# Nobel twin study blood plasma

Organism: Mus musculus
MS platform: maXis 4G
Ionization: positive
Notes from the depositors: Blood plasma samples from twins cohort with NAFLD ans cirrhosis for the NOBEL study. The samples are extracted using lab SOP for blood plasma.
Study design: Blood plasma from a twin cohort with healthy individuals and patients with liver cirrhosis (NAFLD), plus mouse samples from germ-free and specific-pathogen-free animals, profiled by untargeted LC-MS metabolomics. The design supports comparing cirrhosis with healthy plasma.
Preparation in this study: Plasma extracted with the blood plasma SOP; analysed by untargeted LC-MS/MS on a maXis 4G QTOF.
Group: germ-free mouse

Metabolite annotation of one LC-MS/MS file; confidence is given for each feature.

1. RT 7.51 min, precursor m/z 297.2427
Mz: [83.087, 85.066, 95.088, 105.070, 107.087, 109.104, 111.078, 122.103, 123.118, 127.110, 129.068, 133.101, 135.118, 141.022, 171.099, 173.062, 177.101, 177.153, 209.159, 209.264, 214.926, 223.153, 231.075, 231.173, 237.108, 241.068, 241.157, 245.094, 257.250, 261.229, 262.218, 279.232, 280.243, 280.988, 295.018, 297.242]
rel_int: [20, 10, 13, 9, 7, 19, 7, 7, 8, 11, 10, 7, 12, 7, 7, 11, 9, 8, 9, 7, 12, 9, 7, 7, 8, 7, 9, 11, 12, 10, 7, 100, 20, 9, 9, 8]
The ion is C18H33O3+.
Peak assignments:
- 83.087 C6H11+
- 85.066 C5H9O+
- 105.070 C8H9+
- 123.118 C9H15+
- 133.101 C10H13+
- 135.118 C10H15+
- 279.232 C18H31O2+ (loss of H2O)
- 297.242 C18H33O3+ (precursor)

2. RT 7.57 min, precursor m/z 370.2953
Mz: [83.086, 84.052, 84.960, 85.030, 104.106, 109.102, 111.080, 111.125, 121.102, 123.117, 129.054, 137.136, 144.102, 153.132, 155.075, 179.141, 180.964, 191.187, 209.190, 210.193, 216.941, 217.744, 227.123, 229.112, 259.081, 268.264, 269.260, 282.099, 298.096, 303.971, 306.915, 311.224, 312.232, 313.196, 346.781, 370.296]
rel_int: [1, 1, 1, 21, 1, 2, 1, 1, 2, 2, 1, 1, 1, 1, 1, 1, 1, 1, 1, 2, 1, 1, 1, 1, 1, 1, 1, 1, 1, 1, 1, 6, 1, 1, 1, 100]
Lipid: CAR 14:1 (C21H39NO4, [M+H]+).
Peak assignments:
- 85.030 C4H5O2+
- 109.102 C8H13+
- 121.102 C9H13+
- 123.117 C9H15+
- 129.054 C6H9O3+
- 144.102 C7H14NO2+
- 209.190 C14H25O+
- 311.224 C18H31O4+ (loss of C3H9N)
- 370.296 C21H40NO4+ (precursor)

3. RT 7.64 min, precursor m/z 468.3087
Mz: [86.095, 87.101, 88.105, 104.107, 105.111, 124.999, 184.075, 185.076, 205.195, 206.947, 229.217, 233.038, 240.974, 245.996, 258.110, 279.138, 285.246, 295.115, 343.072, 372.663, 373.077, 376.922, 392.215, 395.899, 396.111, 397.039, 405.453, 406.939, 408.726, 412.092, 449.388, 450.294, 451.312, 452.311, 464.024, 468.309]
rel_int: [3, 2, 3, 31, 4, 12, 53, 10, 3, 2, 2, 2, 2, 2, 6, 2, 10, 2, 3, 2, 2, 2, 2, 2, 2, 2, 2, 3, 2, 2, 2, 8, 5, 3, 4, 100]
[M+H]+ of LPC 14:0, C22H46NO7P (rule-based lipid annotation).
Peak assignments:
- 104.107 C5H14NO+
- 184.075 C5H15NO4P+
- 229.217 C14H29O2+
- 285.246 C20H31N+•
- 468.309 C22H47NO7P+ (precursor)

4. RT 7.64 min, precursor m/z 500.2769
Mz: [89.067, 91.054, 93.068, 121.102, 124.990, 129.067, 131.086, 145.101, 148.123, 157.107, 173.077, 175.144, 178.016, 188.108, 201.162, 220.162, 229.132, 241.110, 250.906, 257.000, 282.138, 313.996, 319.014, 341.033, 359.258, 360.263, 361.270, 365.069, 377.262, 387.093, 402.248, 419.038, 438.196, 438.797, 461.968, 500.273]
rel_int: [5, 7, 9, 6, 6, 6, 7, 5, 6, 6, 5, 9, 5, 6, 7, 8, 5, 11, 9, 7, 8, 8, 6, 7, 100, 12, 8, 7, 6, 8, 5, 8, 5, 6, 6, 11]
LPE 20:5, C25H42NO7P, [M+H]+; lysophosphatidylethanolamine by its class-specific fragments.
Peak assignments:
- 91.054 C7H7+
- 121.102 C9H13+
- 131.086 C10H11+
- 145.101 C11H13+
- 188.108 C12H14NO+

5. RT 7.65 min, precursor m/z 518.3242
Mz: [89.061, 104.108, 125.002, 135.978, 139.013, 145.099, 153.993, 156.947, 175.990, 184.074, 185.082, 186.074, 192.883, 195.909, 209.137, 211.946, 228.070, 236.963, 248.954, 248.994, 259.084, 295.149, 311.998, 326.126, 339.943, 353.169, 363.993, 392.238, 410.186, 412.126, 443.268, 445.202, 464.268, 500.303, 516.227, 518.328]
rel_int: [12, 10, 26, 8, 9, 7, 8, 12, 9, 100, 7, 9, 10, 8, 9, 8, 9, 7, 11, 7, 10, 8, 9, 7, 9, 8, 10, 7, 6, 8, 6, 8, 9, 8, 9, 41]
lysophosphatidylcholine; LPC 18:3; C26H48NO7P; [M+H]+.
Peak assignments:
- 104.108 C5H14NO+
- 184.074 C5H15NO4P+
- 185.082 C9H13O4+
- 518.328 C26H49NO7P+ (precursor)

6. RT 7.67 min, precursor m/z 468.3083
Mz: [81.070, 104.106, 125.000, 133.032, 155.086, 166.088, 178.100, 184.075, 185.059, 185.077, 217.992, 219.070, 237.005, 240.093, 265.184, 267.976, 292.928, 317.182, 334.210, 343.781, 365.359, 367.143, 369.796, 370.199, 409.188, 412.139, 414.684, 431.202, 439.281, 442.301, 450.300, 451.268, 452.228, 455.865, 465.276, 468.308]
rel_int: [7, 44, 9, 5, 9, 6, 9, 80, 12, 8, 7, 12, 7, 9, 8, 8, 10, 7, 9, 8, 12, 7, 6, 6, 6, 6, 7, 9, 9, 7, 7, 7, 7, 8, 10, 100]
LPC 14:0, C22H46NO7P, [M+H]+; lysophosphatidylcholine by its class-specific fragments.
Peak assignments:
- 81.070 C6H9+
- 125.000 C2H6O4P+
- 155.086 C12H11+
- 166.088 C9H12NO2+
- 184.075 C5H15NO4P+
- 185.059 C5H14O5P+
- 240.093 C12H17O3P+•
- 450.300 C22H45NO6P+ (loss of H2O)
- 468.308 C22H47NO7P+ (precursor)

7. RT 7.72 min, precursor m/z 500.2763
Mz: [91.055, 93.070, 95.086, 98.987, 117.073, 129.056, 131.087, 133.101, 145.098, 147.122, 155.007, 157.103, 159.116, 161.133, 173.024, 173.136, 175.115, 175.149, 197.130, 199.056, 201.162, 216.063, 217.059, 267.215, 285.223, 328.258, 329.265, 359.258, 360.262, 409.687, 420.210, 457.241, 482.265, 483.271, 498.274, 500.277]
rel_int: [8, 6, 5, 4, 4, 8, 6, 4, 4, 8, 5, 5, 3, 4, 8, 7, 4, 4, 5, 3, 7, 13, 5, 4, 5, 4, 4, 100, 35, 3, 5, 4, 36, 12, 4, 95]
lysophosphatidylethanolamine; LPE 20:5; C25H42NO7P; [M+H]+.
Peak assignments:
- 91.055 C7H7+
- 93.070 C7H9+
- 95.086 C7H11+
- 129.056 C6H9O3+
- 131.087 C10H11+
- 161.133 C12H17+
- 175.149 C13H19+
- 197.130 C8H22O3P+
- 216.063 C5H15NO6P+
- 285.223 C20H29O+
- 359.258 C23H35O3+

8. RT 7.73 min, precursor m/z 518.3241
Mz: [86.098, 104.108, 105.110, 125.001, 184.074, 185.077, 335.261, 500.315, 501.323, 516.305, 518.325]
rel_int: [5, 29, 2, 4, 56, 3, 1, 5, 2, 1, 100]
LPC 18:3, C26H48NO7P, [M+H]+; lysophosphatidylcholine by its class-specific fragments.
Peak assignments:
- 104.108 C5H14NO+
- 125.001 C2H6O4P+
- 184.074 C5H15NO4P+
- 500.315 C26H47NO6P+ (loss of H2O)
- 518.325 C26H49NO7P+ (precursor)

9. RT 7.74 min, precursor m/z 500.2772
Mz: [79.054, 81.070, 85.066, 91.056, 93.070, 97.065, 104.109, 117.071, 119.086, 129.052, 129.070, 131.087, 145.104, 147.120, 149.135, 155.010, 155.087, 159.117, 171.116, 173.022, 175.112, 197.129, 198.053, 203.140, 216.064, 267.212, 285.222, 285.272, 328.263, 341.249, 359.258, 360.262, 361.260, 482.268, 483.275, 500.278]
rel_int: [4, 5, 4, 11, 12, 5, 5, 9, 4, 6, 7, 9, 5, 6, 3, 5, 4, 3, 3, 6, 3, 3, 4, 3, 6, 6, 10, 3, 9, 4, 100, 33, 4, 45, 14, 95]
lysophosphatidylethanolamine; LPE 20:5; C25H42NO7P; [M+H]+. The chain is known only by its carbons and double bonds.
Peak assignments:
- 79.054 C6H7+
- 81.070 C6H9+
- 91.056 C7H7+
- 93.070 C7H9+
- 97.065 C6H9O+
- 117.071 C9H9+
- 119.086 C9H11+
- 129.070 C10H9+
- 131.087 C10H11+
- 155.087 C12H11+
- 173.022 C3H10O6P+
- 198.053 C5H13NO5P+
- 216.064 C5H15NO6P+
- 267.212 C20H27+
- 285.222 C20H29O+
- 359.258 C23H35O3+
- 482.268 C25H41NO6P+ (loss of H2O)
- 483.275 C25H42NO6P+•
- 500.278 C25H43NO7P+ (precursor)

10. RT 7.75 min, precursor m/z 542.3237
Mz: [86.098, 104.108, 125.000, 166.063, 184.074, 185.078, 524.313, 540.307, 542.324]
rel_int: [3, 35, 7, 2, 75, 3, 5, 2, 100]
LPC 20:5, C28H48NO7P, [M+H]+; lysophosphatidylcholine by its class-specific fragments.
Peak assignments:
- 104.108 C5H14NO+
- 125.000 C2H6O4P+
- 184.074 C5H15NO4P+
- 542.324 C28H49NO7P+ (precursor)

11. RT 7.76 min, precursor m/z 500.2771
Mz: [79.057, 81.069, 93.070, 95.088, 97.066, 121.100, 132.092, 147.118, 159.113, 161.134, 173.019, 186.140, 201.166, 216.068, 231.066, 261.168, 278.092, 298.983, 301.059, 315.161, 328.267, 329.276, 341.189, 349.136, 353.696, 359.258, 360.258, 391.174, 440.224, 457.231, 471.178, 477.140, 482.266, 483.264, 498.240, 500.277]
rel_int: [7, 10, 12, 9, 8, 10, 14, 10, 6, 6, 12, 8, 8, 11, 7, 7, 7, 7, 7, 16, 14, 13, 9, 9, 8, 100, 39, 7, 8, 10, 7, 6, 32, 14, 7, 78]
Level 3: LPE 20:5 | C25H42NO7P | [M+H]+.
Peak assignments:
- 81.069 C6H9+
- 93.070 C7H9+
- 97.066 C6H9O+
- 147.118 C11H15+
- 161.134 C12H17+
- 216.068 C12H10NO3+
- 231.066 C13H11O4+
- 315.161 C15H26NO4P+•
- 328.267 C22H34NO+
- 341.189 C18H30O4P+
- 440.224 C22H35NO6P+ (loss of C3H8O)
- 500.277 C25H43NO7P+ (precursor)

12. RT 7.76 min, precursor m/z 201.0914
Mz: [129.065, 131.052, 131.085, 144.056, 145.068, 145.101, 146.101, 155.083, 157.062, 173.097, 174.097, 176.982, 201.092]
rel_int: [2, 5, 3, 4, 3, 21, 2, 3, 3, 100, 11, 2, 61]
The ion is C13H13O2+. This ion alone may not settle the call.
Peak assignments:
- 145.101 C11H13+ (loss of C2O2)
- 173.097 C12H13O+ (loss of CO)
- 201.092 C13H13O2+ (precursor)

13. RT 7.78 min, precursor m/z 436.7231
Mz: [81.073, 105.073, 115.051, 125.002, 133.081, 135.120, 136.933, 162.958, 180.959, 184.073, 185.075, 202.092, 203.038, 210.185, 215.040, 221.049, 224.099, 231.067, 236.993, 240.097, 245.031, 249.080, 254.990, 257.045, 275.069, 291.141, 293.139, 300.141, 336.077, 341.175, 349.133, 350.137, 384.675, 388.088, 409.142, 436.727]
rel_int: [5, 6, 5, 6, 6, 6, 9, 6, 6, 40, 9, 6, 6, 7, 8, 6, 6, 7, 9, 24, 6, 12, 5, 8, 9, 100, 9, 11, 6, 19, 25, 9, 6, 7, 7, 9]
No annotation.

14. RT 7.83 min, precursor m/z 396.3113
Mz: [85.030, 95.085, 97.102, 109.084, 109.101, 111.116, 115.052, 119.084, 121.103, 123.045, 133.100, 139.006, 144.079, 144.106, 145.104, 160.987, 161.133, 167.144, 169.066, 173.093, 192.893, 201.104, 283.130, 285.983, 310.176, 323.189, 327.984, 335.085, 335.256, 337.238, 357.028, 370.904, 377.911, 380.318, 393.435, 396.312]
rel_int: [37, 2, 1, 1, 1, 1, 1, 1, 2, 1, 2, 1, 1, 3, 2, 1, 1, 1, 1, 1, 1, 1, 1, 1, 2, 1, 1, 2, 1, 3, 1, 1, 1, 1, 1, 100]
The ion is C23H42NO4+. Likely class: Fatty Acyls.
Peak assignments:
- 85.030 C4H5O2+
- 337.238 C20H33O4+ (loss of C3H9N)
- 396.312 C23H42NO4+ (precursor)

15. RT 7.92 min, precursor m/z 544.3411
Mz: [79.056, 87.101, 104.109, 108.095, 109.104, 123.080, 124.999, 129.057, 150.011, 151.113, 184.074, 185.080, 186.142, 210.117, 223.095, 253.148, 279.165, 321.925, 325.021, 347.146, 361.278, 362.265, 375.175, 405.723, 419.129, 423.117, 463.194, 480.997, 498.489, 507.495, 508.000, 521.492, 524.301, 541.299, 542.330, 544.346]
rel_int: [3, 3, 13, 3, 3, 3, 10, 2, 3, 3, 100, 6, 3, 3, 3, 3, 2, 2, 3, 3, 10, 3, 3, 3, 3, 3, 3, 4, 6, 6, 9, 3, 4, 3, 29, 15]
[M+H]+ of LPC 20:4, C28H50NO7P (rule-based lipid annotation).
Peak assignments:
- 184.074 C5H15NO4P+
- 544.346 C28H51NO7P+ (precursor)

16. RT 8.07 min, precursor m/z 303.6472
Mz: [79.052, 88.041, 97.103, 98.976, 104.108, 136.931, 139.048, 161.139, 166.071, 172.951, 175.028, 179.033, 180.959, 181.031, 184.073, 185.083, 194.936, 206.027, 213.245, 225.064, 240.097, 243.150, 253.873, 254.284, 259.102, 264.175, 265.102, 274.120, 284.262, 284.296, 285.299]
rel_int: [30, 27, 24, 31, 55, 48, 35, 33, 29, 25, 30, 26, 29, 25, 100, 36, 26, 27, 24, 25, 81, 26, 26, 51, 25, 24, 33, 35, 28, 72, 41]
Unassigned.

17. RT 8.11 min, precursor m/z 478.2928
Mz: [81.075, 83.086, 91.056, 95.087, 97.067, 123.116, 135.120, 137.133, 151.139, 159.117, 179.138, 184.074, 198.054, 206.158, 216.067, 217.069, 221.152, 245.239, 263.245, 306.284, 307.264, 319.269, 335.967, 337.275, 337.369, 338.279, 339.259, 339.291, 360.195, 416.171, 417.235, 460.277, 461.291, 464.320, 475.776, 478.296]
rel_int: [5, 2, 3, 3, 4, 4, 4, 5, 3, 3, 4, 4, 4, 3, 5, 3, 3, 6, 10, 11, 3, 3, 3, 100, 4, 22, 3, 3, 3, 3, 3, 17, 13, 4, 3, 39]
LPE 18:2, C23H44NO7P, [M+H]+; lysophosphatidylethanolamine by its class-specific fragments.
Peak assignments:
- 137.133 C10H17+
- 198.054 C5H13NO5P+
- 216.067 C12H10NO3+
- 337.275 C21H37O3+
- 478.296 C23H45NO7P+ (precursor)

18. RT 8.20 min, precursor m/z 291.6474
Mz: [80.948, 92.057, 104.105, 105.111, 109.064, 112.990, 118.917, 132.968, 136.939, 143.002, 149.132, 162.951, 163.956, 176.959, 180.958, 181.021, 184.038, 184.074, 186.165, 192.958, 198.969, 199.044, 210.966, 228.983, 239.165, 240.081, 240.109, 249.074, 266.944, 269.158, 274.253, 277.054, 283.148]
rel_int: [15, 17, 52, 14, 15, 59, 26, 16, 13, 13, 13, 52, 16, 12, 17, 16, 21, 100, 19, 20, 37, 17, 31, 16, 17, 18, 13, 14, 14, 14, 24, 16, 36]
No confident match or formula.
